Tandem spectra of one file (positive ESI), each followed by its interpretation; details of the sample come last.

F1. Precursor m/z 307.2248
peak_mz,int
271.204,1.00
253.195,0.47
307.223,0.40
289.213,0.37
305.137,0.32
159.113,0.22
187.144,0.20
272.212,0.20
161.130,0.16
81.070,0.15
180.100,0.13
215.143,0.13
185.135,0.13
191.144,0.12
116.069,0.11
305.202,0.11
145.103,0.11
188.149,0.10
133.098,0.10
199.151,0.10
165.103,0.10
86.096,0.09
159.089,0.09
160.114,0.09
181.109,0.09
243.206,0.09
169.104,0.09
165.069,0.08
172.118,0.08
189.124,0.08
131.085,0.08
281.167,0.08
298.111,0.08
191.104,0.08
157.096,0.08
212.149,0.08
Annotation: Composition C19H31O3+; not identified further. RT 3.1 min.
Peak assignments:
307.223 C19H31O3+ precursor
289.213 C19H29O2+ loss of H2O
271.204 C19H27O+ loss of 2 H2O
253.195 C19H25+ loss of 3 H2O
191.144 C13H19O+
191.104 C12H15O2+
131.085 C10H11+
81.070 C6H9+
Possible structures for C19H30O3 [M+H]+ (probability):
CC12CC(O)C3C(CCC4CC(O)CCC43C)C1CCC2=O 33%
3beta,7alpha-dihydroxy-5alpha-androstan-17-one, CC12CCC3C(C(O)CC4CC(O)CCC43C)C1CCC2=O 9%
beta-AET, CC12CCC(O)CC1=CC(O)C1C2CCC2(C)C(O)CCC12 8%
none of these 50%

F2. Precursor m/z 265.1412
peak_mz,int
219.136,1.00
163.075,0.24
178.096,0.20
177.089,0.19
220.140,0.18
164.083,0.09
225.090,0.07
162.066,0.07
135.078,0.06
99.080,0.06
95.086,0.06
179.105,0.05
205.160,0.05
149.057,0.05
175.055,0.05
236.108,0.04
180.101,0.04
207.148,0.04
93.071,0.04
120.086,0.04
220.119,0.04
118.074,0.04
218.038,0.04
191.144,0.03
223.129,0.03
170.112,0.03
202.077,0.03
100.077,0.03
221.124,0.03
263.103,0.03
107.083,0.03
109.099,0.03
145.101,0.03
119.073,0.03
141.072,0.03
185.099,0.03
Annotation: Composition C15H21O4+; not identified further. RT 3.1 min.
Peak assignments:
219.136 C14H19O2+ loss of CH2O2
179.105 C11H15O2+ loss of C4H6O2
177.089 C11H13O2+ loss of C4H8O2
163.075 C10H11O2+
135.078 C9H11O+
99.080 C6H11O+
95.086 C7H11+

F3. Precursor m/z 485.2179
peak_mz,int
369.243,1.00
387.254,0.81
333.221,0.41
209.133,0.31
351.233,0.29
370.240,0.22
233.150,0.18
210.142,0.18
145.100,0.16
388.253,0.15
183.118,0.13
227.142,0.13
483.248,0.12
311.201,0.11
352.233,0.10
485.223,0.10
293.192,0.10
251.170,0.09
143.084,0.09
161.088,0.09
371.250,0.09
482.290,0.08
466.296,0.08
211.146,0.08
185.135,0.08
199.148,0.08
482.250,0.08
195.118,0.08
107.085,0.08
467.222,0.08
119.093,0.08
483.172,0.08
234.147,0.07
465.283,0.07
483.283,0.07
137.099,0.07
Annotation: Composition C24H37O8S+; not identified further. RT 4.3 min.
Peak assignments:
485.223 C24H37O8S+ precursor
387.254 C24H35O4+ loss of H2O4S
369.243 C21H37O3S+
351.233 C21H35O2S+
333.221 C21H33OS+
227.142 C16H19O+
209.133 C16H17+
199.148 C15H19+
195.118 C12H19S+
185.135 C11H21S+
145.100 C11H13+
143.084 C11H11+
107.085 C8H11+

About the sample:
Organism or sample type: Mus musculus
Mass spectrometer: maXis
Preparation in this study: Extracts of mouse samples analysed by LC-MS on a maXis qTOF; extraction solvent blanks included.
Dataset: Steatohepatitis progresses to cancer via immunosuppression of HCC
